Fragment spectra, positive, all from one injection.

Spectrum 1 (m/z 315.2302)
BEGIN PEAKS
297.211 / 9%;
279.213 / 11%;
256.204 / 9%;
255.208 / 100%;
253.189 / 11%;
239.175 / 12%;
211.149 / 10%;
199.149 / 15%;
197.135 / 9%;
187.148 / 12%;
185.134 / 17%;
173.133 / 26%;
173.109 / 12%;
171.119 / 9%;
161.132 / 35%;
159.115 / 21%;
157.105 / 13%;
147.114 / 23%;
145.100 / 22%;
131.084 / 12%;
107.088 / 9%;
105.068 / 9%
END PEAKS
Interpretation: Ion formula C21H31O2+; adduct and structure open. (p = 1.00). Retention 3.6 min.
Ranked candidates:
17alpha-hydroxypregnenolone, CC(=O)C1(O)CCC2C3CC=C4CC(O)CCC4(C)C3CCC21C as [M+H-H2O]+, p=0.30
5beta-pregn-11-ene-3,20-dione, CC(=O)C1CCC2C3CCC4CC(=O)CCC4(C)C3C=CC12C as [M+H]+, p=0.10
not listed, p=0.60
Peak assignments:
m/z 255.208 C19H27+ (C2H4O2 lost)
m/z 211.149 C16H19+
m/z 199.149 C15H19+
m/z 187.148 C14H19+
m/z 185.134 C14H17+
m/z 173.133 C13H17+
m/z 161.132 C12H17+
m/z 159.115 C12H15+
m/z 145.100 C11H13+
m/z 131.084 C10H11+
m/z 105.068 C8H9+

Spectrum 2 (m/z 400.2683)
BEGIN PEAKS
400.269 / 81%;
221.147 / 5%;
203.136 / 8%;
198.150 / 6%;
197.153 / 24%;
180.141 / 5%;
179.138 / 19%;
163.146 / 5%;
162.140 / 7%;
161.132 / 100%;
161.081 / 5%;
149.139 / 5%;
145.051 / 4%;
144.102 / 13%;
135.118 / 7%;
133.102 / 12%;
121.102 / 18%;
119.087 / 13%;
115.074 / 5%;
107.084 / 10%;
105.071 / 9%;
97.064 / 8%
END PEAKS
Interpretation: Ion formula C21H38NO6+; adduct and structure open. (p = 0.91). Retention 3.9 min.
Peak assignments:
m/z 400.269 C21H38NO6+ (precursor)
m/z 198.150 C11H20NO2+
m/z 197.153 C12H21O2+
m/z 163.146 C12H19+
m/z 161.132 C12H17+
m/z 161.081 C7H13O4+
m/z 145.051 C6H9O4+
m/z 144.102 C7H14NO2+
m/z 133.102 C10H13+
m/z 121.102 C9H13+
m/z 119.087 C9H11+
m/z 115.074 C6H11O2+
m/z 107.084 C8H11+
m/z 97.064 C6H9O+

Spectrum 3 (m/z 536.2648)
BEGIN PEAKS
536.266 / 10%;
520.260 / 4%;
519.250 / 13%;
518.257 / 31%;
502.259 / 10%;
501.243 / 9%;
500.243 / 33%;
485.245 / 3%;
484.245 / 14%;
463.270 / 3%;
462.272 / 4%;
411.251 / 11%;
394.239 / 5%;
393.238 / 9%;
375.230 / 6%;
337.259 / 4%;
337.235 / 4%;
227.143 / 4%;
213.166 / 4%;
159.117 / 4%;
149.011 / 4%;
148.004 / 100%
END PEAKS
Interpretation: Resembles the [M+Na]+ spectrum of (((3a,7a,14a)-3,7,14-trihydroxy-24-oxocholan-24-yl)amino)ethanesulfonic acid (CC(CCC(=O)NCCS(=O)(=O)O)C1CCC2(O)C3C(O)CC4CC(O)CCC4(C)C3CCC12C, m/z 538.2809); the precursor differs by -H2. Likely C26H43NO7S, observed as [M+Na]+. The link is tentative. Retention 4.0 min.
Peak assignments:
m/z 536.266 C26H43NNaO7S+ (precursor)
m/z 518.257 C26H41NNaO6S+ (H2O lost)
m/z 213.166 C13H25S+
m/z 159.117 C12H15+

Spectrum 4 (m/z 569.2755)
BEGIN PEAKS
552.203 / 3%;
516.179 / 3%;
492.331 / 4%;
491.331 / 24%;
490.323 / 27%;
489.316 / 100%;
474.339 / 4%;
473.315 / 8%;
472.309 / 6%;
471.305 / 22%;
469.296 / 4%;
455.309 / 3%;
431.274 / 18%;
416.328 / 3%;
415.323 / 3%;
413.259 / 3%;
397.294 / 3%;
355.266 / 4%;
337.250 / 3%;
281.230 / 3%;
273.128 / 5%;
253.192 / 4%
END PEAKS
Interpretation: Ion C27H46NaO9S+, likely [M+Na]+ of C27H46O9S; structure open. (p = 0.93). Retention 4.4 min.
Peak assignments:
m/z 489.316 C27H46NaO6+ (SO3 lost)
m/z 471.305 C27H44NaO5+ (H2O4S lost)

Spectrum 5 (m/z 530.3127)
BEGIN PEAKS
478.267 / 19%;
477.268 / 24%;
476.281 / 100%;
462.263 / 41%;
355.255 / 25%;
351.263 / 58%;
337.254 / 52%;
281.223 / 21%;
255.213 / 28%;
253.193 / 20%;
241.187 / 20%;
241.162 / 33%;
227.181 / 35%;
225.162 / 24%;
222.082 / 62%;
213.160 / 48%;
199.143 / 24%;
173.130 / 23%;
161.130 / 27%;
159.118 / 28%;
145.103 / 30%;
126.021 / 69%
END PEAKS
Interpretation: Ion C27H48NO7S+, likely [M+H]+ of C27H47NO7S; structure open. (p = 0.93). Retention 4.5 min.
Peak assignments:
m/z 477.268 C27H41O5S+ (2 H2O + NH3 lost)
m/z 476.281 C27H42NO4S+ (3 H2O lost)
m/z 462.263 C26H40NO4S+ (CH8O3 lost)
m/z 281.223 C21H29+
m/z 255.213 C16H31S+
m/z 253.193 C19H25+
m/z 241.162 C14H25OS+
m/z 225.162 C17H21+
m/z 159.118 C12H15+
m/z 145.103 C8H17S+
m/z 126.021 C2H8NO3S+

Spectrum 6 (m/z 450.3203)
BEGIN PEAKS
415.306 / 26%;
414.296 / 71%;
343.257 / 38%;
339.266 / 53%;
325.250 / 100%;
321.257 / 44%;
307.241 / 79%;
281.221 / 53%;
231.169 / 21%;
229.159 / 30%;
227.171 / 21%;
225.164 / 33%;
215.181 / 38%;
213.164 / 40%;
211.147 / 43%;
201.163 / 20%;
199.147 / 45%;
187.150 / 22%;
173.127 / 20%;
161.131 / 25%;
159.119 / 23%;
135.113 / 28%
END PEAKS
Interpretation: Ion C26H44NO5+, likely [M+H]+ of C26H43NO5; structure open. (p = 0.83). Retention 5.1 min.
Ranked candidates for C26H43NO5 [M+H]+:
CC(NC(=O)CC(C)C1CCC2C3CCC4CC(O)CCC4(C)C3CC(O)C12C)C(=O)O (in silico), p=0.07
CC(NC(=O)CC(C)C1CCC2C3C(O)CC4CC(O)CCC4(C)C3CCC12C)C(=O)O (in silico), p=0.04
not listed, p=0.89
Peak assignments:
m/z 414.296 C26H40NO3+ (2 H2O lost)
m/z 339.266 C24H35O+
m/z 325.250 C23H33O+
m/z 321.257 C24H33+
m/z 307.241 C23H31+
m/z 229.159 C16H21O+
m/z 225.164 C17H21+
m/z 215.181 C16H23+
m/z 213.164 C16H21+
m/z 211.147 C16H19+
m/z 201.163 C15H21+
m/z 199.147 C15H19+
m/z 161.131 C12H17+

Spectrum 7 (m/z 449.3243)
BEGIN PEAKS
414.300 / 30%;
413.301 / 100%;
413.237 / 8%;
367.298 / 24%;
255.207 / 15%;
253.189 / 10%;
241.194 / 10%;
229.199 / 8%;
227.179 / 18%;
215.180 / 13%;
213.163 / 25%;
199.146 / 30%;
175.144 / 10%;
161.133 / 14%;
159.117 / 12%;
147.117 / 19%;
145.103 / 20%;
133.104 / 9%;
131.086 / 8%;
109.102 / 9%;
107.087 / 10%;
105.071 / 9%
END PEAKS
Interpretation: Ion formula C27H45O5+; adduct and structure open. (p = 1.00). Retention 5.1 min.
Peak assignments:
m/z 413.301 C27H41O3+ (2 H2O lost)
m/z 367.298 C26H39O+ (CH6O4 lost)
m/z 241.194 C18H25+
m/z 227.179 C17H23+
m/z 215.180 C16H23+
m/z 213.163 C16H21+
m/z 199.146 C15H19+
m/z 161.133 C12H17+
m/z 159.117 C12H15+
m/z 147.117 C11H15+
m/z 131.086 C10H11+
m/z 109.102 C8H13+
m/z 105.071 C8H9+

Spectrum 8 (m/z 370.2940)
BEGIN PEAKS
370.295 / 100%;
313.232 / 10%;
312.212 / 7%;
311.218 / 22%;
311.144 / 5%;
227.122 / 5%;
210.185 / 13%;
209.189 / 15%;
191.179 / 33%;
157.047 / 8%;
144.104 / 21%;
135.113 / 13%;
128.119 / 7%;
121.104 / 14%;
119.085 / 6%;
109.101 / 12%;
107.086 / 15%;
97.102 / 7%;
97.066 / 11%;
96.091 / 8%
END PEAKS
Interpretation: Ion formula C21H40NO4+; adduct and structure open. (p = 0.94). Retention 5.3 min.
Peak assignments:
m/z 370.295 C21H40NO4+ (precursor)
m/z 311.218 C18H31O4+ (C3H9N lost)
m/z 210.185 C13H24NO+
m/z 209.189 C14H25O+
m/z 191.179 C14H23+
m/z 119.085 C9H11+
m/z 109.101 C8H13+
m/z 107.086 C8H11+
m/z 97.102 C7H13+
m/z 97.066 C6H9O+

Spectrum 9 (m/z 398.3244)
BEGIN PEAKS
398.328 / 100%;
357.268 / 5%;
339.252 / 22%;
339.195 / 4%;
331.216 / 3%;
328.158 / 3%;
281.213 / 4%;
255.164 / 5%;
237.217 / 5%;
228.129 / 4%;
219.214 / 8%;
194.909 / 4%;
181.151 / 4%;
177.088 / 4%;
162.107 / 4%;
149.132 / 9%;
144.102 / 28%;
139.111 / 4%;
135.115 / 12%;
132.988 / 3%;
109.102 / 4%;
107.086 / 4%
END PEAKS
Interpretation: Ion formula C23H44NO4+; adduct and structure open. (p = 0.92). Retention 5.6 min.
Peak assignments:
m/z 398.328 C23H44NO4+ (precursor)
m/z 339.252 C20H35O4+ (C3H9N lost)
m/z 149.132 C11H17+
m/z 144.102 C7H14NO2+
m/z 139.111 C9H15O+
m/z 135.115 C10H15+
m/z 109.102 C8H13+
m/z 107.086 C8H11+

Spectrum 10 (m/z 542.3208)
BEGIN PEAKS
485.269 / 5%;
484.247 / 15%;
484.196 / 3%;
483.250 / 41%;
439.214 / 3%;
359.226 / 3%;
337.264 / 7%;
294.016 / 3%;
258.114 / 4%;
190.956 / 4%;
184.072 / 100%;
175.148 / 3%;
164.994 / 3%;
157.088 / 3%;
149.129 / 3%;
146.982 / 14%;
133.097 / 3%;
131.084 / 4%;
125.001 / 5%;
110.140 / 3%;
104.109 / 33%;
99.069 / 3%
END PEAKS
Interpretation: Ion formula C26H50NNaO7P+; adduct and structure open. (p = 0.97). Retention 5.8 min.
Peak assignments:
m/z 483.250 C23H41NaO7P+ (C3H9N lost)
m/z 146.982 C2H5NaO4P+

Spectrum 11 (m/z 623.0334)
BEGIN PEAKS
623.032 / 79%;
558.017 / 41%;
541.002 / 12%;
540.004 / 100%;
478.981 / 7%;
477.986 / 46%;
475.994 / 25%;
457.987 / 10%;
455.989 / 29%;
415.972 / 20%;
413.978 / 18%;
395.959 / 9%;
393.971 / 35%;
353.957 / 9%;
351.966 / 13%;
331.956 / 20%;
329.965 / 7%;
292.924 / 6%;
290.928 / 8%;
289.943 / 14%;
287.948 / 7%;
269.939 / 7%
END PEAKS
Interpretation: No annotation. Retention 6.6 min.

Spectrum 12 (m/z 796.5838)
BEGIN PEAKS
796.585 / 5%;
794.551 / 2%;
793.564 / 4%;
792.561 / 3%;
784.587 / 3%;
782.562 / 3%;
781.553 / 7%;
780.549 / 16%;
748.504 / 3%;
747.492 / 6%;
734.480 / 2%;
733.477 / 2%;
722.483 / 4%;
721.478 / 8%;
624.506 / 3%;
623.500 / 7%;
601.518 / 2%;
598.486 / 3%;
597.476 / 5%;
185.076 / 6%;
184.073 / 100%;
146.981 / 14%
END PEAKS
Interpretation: Ion C45H83NO8P+, likely [M+H]+ of C45H82NO8P; structure open. (p = 0.95). Retention 8.3 min.
Peak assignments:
m/z 796.585 C45H83NO8P+ (precursor)
m/z 780.549 C44H79NO8P+ (CH4 lost)
m/z 623.500 C34H72O7P+
m/z 184.073 C5H15NO4P+

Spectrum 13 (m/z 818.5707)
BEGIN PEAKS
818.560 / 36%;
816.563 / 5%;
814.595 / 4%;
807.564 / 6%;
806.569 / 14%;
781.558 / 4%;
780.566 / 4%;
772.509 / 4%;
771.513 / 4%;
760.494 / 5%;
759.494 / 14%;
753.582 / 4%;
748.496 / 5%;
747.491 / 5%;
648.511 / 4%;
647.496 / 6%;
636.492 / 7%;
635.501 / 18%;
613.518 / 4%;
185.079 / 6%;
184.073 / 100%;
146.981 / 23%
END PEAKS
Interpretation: Ion formula C45H82NNaO8P+; adduct and structure open. Class: Glycerophospholipids. (p = 0.94). Retention 8.5 min.
Peak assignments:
m/z 818.560 C45H82NNaO8P+ (precursor)
m/z 759.494 C42H73NaO8P+ (C3H9N lost)
m/z 747.491 C41H73NaO8P+ (C4H9N lost)
m/z 146.981 C2H5NaO4P+

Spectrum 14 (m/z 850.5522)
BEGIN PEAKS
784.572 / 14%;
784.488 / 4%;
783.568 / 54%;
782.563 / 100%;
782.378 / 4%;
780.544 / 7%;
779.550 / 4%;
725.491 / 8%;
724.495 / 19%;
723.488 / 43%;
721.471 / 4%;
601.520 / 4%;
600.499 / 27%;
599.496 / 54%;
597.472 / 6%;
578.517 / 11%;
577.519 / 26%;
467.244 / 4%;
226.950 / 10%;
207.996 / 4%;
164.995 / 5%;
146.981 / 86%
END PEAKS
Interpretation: No annotation. Retention 12.2 min.

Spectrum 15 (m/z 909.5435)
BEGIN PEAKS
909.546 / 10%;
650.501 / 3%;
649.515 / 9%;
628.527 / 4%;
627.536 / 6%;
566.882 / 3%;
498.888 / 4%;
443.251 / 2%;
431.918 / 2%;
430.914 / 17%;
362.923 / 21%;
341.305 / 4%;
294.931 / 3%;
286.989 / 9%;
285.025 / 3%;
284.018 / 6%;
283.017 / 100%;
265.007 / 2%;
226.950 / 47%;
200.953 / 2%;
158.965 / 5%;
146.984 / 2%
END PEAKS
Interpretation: Lipid PI 38:4 (C47H83O13P, [M+Na]+); chains and positions are not fixed. (p = 0.90). Retention 12.2 min.
Peak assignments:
m/z 909.546 C47H83NaO13P+ (precursor)
m/z 341.305 C21H41O3+

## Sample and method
Source given for the study: animalia
MS platform: maXis
Preparation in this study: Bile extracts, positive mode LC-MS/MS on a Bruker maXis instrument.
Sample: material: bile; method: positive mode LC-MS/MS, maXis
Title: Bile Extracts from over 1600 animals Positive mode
Tags: Bile Acids, Animals, Bile Salts
